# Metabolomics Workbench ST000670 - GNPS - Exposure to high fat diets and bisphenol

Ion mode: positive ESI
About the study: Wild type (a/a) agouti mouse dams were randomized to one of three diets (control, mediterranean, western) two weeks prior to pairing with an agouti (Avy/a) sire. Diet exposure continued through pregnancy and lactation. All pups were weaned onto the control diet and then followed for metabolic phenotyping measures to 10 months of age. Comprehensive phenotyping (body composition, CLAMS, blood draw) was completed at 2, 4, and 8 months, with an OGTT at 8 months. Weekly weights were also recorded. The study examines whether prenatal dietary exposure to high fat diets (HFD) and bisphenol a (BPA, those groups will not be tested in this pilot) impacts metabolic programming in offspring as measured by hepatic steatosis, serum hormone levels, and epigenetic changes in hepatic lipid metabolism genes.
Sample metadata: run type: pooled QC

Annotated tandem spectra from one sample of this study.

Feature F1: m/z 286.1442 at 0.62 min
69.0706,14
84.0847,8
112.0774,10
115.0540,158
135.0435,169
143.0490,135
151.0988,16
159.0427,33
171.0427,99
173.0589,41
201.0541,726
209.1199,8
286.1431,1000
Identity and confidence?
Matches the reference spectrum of Piperine. Formula C17H19NO3, ion [M+H]+, structure C1CCCCN1C(=O)C=CC=Cc1ccc2c(c1)OCO2.
Annotated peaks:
- 115.0540 C9H7+
- 135.0435 C8H7O2+
- 143.0490 C10H7O+
- 173.0589 C11H9O2+
- 201.0541 C12H9O3+ loss of C5H11N
- 286.1431 C17H20NO3+ precursor

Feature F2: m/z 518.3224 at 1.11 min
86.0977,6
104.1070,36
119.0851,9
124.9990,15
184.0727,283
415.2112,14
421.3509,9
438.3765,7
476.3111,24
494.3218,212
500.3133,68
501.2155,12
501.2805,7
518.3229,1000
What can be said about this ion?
lysophosphatidylcholine; LPC 18:3; C26H48NO7P; [M+H]+.
Annotated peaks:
- 104.1070 C5H14NO+
- 124.9990 C2H6O4P+
- 184.0727 C5H15NO4P+
- 476.3111 C24H47NO6P+ loss of C2H2O
- 500.3133 C26H47NO6P+ loss of H2O
- 518.3229 C26H49NO7P+ precursor

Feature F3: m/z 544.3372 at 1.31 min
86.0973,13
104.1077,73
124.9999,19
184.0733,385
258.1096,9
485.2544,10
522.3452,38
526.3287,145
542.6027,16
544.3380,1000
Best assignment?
Lipid: LPC 20:4 (C28H50NO7P, [M+H]+).
Annotated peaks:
- 104.1077 C5H14NO+
- 124.9999 C2H6O4P+
- 184.0733 C5H15NO4P+
- 526.3287 C28H49NO6P+ loss of H2O
- 544.3380 C28H51NO7P+ precursor

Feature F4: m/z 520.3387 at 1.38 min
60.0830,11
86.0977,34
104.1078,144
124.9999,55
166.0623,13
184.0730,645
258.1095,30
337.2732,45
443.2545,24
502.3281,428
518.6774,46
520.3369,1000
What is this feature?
[M+H]+ of LPC 18:2, C26H50NO7P (rule-based lipid annotation).
Annotated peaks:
- 104.1078 C5H14NO+
- 124.9999 C2H6O4P+
- 184.0730 C5H15NO4P+
- 258.1095 C8H21NO6P+
- 337.2732 C21H37O3+
- 502.3281 C26H49NO6P+ loss of H2O
- 520.3369 C26H51NO7P+ precursor

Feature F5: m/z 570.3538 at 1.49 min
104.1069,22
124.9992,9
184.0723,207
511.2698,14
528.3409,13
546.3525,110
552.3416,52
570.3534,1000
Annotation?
Lipid: LPC 22:5 (C30H52NO7P, [M+H]+).
Annotated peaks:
- 104.1069 C5H14NO+
- 124.9992 C2H6O4P+
- 184.0723 C5H15NO4P+
- 528.3409 C28H51NO6P+ loss of C2H2O
- 552.3416 C30H51NO6P+ loss of H2O
- 570.3534 C30H53NO7P+ precursor

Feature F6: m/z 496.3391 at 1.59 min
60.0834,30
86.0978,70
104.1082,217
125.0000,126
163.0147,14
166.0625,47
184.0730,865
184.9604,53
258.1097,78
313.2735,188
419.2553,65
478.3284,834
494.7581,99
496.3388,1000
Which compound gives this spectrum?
LPC 16:0, C24H50NO7P, [M+H]+; lysophosphatidylcholine by its class-specific fragments.
Annotated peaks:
- 125.0000 C2H6O4P+
- 166.0625 C5H13NO3P+
- 184.0730 C5H15NO4P+
- 258.1097 C8H21NO6P+
- 313.2735 C19H37O3+
- 419.2553 C21H40O6P+ loss of C3H11NO
- 478.3284 C24H49NO6P+ loss of H2O
- 496.3388 C24H51NO7P+ precursor

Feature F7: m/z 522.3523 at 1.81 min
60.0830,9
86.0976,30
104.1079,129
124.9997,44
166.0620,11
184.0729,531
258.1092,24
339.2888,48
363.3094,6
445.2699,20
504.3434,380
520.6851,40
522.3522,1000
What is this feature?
Level 3: LPC 18:1 | C26H52NO7P | [M+H]+.
Annotated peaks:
- 104.1079 C5H14NO+
- 124.9997 C2H6O4P+
- 184.0729 C5H15NO4P+
- 258.1092 C8H21NO6P+
- 339.2888 C21H39O3+
- 504.3434 C26H51NO6P+ loss of H2O
- 522.3522 C26H53NO7P+ precursor

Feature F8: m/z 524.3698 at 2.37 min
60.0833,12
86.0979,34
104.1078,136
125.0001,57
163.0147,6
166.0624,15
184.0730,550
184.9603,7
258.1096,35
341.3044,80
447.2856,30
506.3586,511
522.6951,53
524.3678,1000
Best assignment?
Level 3: LPC 18:0 | C26H54NO7P | [M+H]+. The spectrum gives chain length, not branching or attachment site.
Annotated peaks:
- 104.1078 C5H14NO+
- 125.0001 C2H6O4P+
- 184.0730 C5H15NO4P+
- 258.1096 C8H21NO6P+
- 341.3044 C21H41O3+
- 447.2856 C23H44O6P+ loss of C3H11NO
- 506.3586 C26H53NO6P+ loss of H2O
- 524.3678 C26H55NO7P+ precursor

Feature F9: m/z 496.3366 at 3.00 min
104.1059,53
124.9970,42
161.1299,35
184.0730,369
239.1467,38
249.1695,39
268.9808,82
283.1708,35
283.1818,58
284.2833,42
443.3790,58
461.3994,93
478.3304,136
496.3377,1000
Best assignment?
LPC 16:0, C24H50NO7P, [M+H]+; lysophosphatidylcholine by its class-specific fragments.
Annotated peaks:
- 104.1059 C5H14NO+
- 184.0730 C5H15NO4P+
- 478.3304 C24H49NO6P+ loss of H2O
- 496.3377 C24H51NO7P+ precursor
